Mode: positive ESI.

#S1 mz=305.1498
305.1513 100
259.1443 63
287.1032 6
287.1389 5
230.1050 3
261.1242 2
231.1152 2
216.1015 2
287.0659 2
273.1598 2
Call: Ion formula C16H21N2O4+; adduct and structure open. Elutes at 2.6 min.
Fragment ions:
259.1443 C15H19N2O2+
287.1389 C16H19N2O3+
305.1513 C16H21N2O4+ (precursor)

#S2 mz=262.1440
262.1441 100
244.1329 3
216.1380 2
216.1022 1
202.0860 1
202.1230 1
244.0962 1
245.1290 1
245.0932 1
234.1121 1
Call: Ion formula C15H20NO3+; adduct and structure open. Elutes at 2.2 min.
Fragment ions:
202.0860 C12H12NO2+
202.1230 C13H16NO+
216.1022 C13H14NO2+
216.1380 C14H18NO+
234.1121 C13H16NO3+
244.1329 C15H18NO2+
262.1441 C15H20NO3+ (precursor)

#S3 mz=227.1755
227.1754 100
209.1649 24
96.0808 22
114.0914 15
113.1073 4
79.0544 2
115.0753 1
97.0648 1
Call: Ion formula C12H23N2O2+; adduct and structure open. Elutes at 2.4 min.
Fragment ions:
79.0544 C6H7+
96.0808 C6H10N+
113.1073 C6H13N2+
114.0914 C6H12NO+
115.0753 C6H11O2+
209.1649 C12H21N2O+
227.1754 C12H23N2O2+ (precursor)

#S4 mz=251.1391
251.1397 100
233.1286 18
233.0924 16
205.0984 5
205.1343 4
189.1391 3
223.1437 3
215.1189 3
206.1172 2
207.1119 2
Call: Ion formula C13H19N2O3+; adduct and structure open. Elutes at 2.2 min.
Fragment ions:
189.1391 C12H17N2+
205.1343 C12H17N2O+
206.1172 C12H16NO2+
215.1189 C13H15N2O+
223.1437 C12H19N2O2+
233.1286 C13H17N2O2+
251.1397 C13H19N2O3+ (precursor)

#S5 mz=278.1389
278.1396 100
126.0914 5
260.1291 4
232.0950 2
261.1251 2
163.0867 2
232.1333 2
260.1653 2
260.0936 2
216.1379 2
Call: Ion formula C15H20NO4+; adduct and structure open. Elutes at 2.2 min.
Fragment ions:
126.0914 C7H12NO+
216.1379 C14H18NO+
232.1333 C14H18NO2+
260.1291 C15H18NO3+
278.1396 C15H20NO4+ (precursor)

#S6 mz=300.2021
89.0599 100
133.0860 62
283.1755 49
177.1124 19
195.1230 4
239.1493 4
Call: Best structure, with high confidence: Hexaethylene glycol, OCCOCCOCCOCCOCCOCCO (C12H26O7, [M+NH4]+). Likely class: Organooxygen compounds. Elutes at 2.9 min.
Fragment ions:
89.0599 C4H9O2+
133.0860 C6H13O3+
195.1230 C8H19O5+
283.1755 C12H27O7+
Chance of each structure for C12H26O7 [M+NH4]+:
0.95 Hexaethylene glycol, OCCOCCOCCOCCOCCOCCO
0.05 other

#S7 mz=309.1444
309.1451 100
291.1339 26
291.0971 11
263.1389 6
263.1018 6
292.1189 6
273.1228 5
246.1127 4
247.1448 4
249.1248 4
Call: Ion formula C15H21N2O5+; adduct and structure open. Elutes at 2.6 min.
Fragment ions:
246.1127 C14H16NO3+
247.1448 C14H19N2O2+
263.1389 C14H19N2O3+
273.1228 C15H17N2O3+
291.1339 C15H19N2O4+
292.1189 C15H18NO5+
309.1451 C15H21N2O5+ (precursor)

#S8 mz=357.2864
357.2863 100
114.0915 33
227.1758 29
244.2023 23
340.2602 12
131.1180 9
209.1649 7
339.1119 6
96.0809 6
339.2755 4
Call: C18H37N4O3+; most likely C18H36N4O3 as [M+H]+. No structure assigned. Elutes at 2.8 min.
Fragment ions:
96.0809 C6H10N+
114.0915 C6H12NO+
131.1180 C6H15N2O+
209.1649 C12H21N2O+
227.1758 C12H23N2O2+
244.2023 C12H26N3O2+
339.2755 C18H35N4O2+
340.2602 C18H34N3O3+
357.2863 C18H37N4O3+ (precursor)
Chance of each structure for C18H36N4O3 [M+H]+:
0.15 NCCCCCC(=O)NCCCCCC(=O)NCCCCCC(N)=O (in silico)
0.85 other

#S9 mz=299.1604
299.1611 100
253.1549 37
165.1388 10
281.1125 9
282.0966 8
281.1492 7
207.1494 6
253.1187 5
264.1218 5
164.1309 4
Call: Ion formula C14H23N2O5+; adduct and structure open. Elutes at 2.4 min.
Fragment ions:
164.1309 C10H16N2+•
165.1388 C10H17N2+
207.1494 C12H19N2O+
253.1187 C12H17N2O4+
253.1549 C13H21N2O3+
281.1492 C14H21N2O4+
299.1611 C14H23N2O5+ (precursor)

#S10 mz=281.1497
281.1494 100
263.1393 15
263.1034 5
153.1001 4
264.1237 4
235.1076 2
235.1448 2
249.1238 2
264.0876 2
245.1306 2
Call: Ion formula C14H21N2O4+; adduct and structure open. Elutes at 2.8 min.
Fragment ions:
235.1076 C12H15N2O3+
235.1448 C13H19N2O2+
249.1238 C13H17N2O3+
263.1393 C14H19N2O3+
264.1237 C14H18NO4+
281.1494 C14H21N2O4+ (precursor)

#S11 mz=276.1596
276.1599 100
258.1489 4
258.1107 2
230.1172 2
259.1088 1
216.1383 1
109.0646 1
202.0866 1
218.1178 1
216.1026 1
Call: Ion formula C16H22NO3+; adduct and structure open. Elutes at 2.6 min.
Fragment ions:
109.0646 C7H9O+
202.0866 C12H12NO2+
216.1026 C13H14NO2+
216.1383 C14H18NO+
218.1178 C13H16NO2+
230.1172 C14H16NO2+
258.1489 C16H20NO2+
276.1599 C16H22NO3+ (precursor)
Chance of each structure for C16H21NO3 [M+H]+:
0.11 Annotine, CC12CC34C5CCCN3CC=CC4(O)C1CC5OC2=O
0.04 O=C1CC2=C(CCCN3CCC4=CCC(O)CC423)CO1
0.03 Annotinine, CC1CC23C4CCCN2CC2OC2C13C1CC4OC1=O
0.82 other

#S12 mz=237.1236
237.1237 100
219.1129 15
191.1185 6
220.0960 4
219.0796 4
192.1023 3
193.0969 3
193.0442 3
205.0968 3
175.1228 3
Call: Ion formula C12H17N2O3+; adduct and structure open. Elutes at 2.3 min.
Fragment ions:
175.1228 C11H15N2+
191.1185 C11H15N2O+
192.1023 C11H14NO2+
193.0969 C10H13N2O2+
205.0968 C11H13N2O2+
219.1129 C12H15N2O2+
220.0960 C12H14NO3+
237.1237 C12H17N2O3+ (precursor)

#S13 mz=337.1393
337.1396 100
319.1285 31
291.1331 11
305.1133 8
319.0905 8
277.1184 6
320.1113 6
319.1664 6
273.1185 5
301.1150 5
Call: Ion formula C16H21N2O6+; adduct and structure open. Elutes at 2.6 min.
Fragment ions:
277.1184 C14H17N2O4+
305.1133 C15H17N2O5+
319.1285 C16H19N2O5+
337.1396 C16H21N2O6+ (precursor)

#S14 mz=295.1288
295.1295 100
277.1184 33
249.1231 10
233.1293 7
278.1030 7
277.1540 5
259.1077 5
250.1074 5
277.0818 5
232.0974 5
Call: Ion formula C14H19N2O5+; adduct and structure open. Elutes at 2.4 min.
Fragment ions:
232.0974 C13H14NO3+
233.1293 C13H17N2O2+
249.1231 C13H17N2O3+
250.1074 C13H16NO4+
259.1077 C14H15N2O3+
277.1184 C14H17N2O4+
278.1030 C14H16NO5+
295.1295 C14H19N2O5+ (precursor)

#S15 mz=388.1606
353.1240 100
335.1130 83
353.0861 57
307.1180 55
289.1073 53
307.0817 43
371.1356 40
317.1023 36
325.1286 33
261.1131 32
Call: C17H26NO9+; most likely C17H22O9 as [M+NH4]+. No structure assigned. Elutes at 3.1 min.
Fragment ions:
261.1131 C15H17O4+
289.1073 C16H17O5+
307.0817 C15H15O7+
307.1180 C16H19O6+
317.1023 C17H17O6+
325.1286 C16H21O7+
335.1130 C17H19O7+
353.1240 C17H21O8+

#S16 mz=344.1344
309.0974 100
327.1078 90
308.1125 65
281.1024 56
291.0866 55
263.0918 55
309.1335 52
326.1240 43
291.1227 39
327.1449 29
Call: Ion formula C15H22NO8+; adduct and structure open. Elutes at 3.0 min.
Fragment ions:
263.0918 C14H15O5+
281.1024 C14H17O6+
291.0866 C15H15O6+
308.1125 C15H18NO6+
309.0974 C15H17O7+
326.1240 C15H20NO7+
327.1078 C15H19O8+

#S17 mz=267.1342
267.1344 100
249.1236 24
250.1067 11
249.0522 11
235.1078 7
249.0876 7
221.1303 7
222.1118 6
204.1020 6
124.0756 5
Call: Ion formula C13H19N2O4+; adduct and structure open. Elutes at 2.6 min.
Fragment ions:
124.0756 C7H10NO+
204.1020 C12H14NO2+
222.1118 C12H16NO3+
235.1078 C12H15N2O3+
249.1236 C13H17N2O3+
250.1067 C13H16NO4+
267.1344 C13H19N2O4+ (precursor)

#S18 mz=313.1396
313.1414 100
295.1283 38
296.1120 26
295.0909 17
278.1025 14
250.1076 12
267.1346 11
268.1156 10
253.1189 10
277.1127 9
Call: Ion formula C14H21N2O6+; adduct and structure open. Elutes at 2.3 min.
Fragment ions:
250.1076 C13H16NO4+
253.1189 C12H17N2O4+
267.1346 C13H19N2O4+
278.1025 C14H16NO5+
295.1283 C14H19N2O5+
313.1414 C14H21N2O6+ (precursor)

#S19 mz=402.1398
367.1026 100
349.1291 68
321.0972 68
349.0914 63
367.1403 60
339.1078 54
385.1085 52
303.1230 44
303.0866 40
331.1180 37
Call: C17H24NO10+; most likely C17H20O10 as [M+NH4]+. No structure assigned. Elutes at 3.0 min.
Fragment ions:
303.0866 C16H15O6+
321.0972 C16H17O7+
339.1078 C16H19O8+
349.0914 C17H17O8+
367.1026 C17H19O9+

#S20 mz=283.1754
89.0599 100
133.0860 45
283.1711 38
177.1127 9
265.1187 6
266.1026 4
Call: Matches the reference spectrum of Hexaethylene glycol. Formula C12H26O7, ion [M+H]+, structure OCCOCCOCCOCCOCCOCCO. Class: Organic oxygen compounds / Organooxygen compounds. Elutes at 2.9 min.
Fragment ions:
89.0599 C4H9O2+
133.0860 C6H13O3+
177.1127 C8H17O4+

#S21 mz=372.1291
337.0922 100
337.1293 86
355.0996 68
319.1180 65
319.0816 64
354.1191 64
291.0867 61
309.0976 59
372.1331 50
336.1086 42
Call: Ion formula C16H22NO9+; adduct and structure open. Elutes at 2.5 min.
Fragment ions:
291.0867 C15H15O6+
309.0976 C15H17O7+
319.0816 C16H15O7+
336.1086 C16H18NO7+
337.0922 C16H17O8+
354.1191 C16H20NO8+
372.1331 C16H22NO9+ (precursor)

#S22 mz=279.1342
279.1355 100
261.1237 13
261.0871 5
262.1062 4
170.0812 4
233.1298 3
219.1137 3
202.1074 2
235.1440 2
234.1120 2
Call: Ion formula C14H19N2O4+; adduct and structure open. Elutes at 2.3 min.
Fragment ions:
170.0812 C8H12NO3+
202.1074 C9H16NO4+
219.1137 C12H15N2O2+
234.1120 C13H16NO3+
235.1440 C13H19N2O2+
261.1237 C14H17N2O3+
279.1355 C14H19N2O4+ (precursor)

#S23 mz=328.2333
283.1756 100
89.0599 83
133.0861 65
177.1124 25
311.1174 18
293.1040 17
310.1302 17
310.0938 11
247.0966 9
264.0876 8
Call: C14H34NO7+; most likely C14H30O7 as [M+NH4]+. No structure assigned. Likely class: Organooxygen compounds. Elutes at 2.9 min.
Fragment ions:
89.0599 C4H9O2+
133.0861 C6H13O3+
177.1124 C8H17O4+
283.1756 C12H27O7+

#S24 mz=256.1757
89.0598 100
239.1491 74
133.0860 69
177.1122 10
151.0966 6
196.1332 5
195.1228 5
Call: Best structure, with high confidence: pentaethylene glycol, OCCOCCOCCOCCOCCO (C10H22O6, [M+NH4]+). Likely class: Organooxygen compounds. Elutes at 2.5 min.
Fragment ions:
89.0598 C4H9O2+
133.0860 C6H13O3+
151.0966 C6H15O4+
177.1122 C8H17O4+
195.1228 C8H19O5+
239.1491 C10H23O6+
Chance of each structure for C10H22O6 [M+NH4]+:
0.91 pentaethylene glycol, OCCOCCOCCOCCOCCO
0.09 other

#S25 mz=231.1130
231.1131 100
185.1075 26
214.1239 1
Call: Ion formula C13H15N2O2+; adduct and structure open. Elutes at 2.5 min.
Fragment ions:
185.1075 C12H13N2+
231.1131 C13H15N2O2+ (precursor)

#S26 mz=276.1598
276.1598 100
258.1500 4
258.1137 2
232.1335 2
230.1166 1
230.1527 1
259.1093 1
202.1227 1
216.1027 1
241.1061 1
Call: Ion formula C16H22NO3+; adduct and structure open. Elutes at 3.0 min.
Fragment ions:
202.1227 C13H16NO+
216.1027 C13H14NO2+
232.1335 C14H18NO2+
258.1500 C16H20NO2+
276.1598 C16H22NO3+ (precursor)
Chance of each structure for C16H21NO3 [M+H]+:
0.11 Annotine, CC12CC34C5CCCN3CC=CC4(O)C1CC5OC2=O
0.04 O=C1CC2=C(CCCN3CCC4=CCC(O)CC423)CO1
0.03 Annotinine, CC1CC23C4CCCN2CC2OC2C13C1CC4OC1=O
0.82 other

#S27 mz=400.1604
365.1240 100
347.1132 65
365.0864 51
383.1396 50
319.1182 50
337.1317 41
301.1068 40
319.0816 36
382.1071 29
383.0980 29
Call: C18H26NO9+; most likely C18H22O9 as [M+NH4]+. No structure assigned. Elutes at 2.9 min.
Fragment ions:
301.1068 C17H17O5+
319.0816 C16H15O7+
319.1182 C17H19O6+
347.1132 C18H19O7+
365.1240 C18H21O8+

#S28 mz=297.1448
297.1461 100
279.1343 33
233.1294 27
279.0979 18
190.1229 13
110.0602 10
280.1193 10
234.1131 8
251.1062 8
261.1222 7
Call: Ion formula C14H21N2O5+; adduct and structure open. Elutes at 2.7 min.
Fragment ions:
110.0602 C6H8NO+
190.1229 C12H16NO+
233.1294 C13H17N2O2+
234.1131 C13H16NO3+
279.1343 C14H19N2O4+
297.1461 C14H21N2O5+ (precursor)

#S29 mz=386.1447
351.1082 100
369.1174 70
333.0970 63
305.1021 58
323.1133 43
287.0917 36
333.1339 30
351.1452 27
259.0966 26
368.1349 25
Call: Ion formula C17H24NO9+; adduct and structure open. Elutes at 2.9 min.
Fragment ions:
259.0966 C15H15O4+
287.0917 C16H15O5+
305.1021 C16H17O6+
323.1133 C16H19O7+
333.0970 C17H17O7+
351.1082 C17H19O8+
368.1349 C17H22NO8+
369.1174 C17H21O9+

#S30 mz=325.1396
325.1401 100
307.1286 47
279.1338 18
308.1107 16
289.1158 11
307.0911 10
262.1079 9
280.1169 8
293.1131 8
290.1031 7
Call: Ion formula C15H21N2O6+; adduct and structure open. Elutes at 2.6 min.
Fragment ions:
262.1079 C14H16NO4+
279.1338 C14H19N2O4+
290.1031 C15H16NO5+
293.1131 C14H17N2O5+
307.1286 C15H19N2O5+
325.1401 C15H21N2O6+ (precursor)

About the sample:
Source given for the study: environmental samples
Instrument: Q Exactive
Study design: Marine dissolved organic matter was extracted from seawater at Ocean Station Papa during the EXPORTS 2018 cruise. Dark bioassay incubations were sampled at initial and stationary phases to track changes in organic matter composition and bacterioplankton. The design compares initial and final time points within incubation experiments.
This injection: material: seawater dissolved organic matter extract; extract: PPL solid-phase extraction, methanol eluate
Project: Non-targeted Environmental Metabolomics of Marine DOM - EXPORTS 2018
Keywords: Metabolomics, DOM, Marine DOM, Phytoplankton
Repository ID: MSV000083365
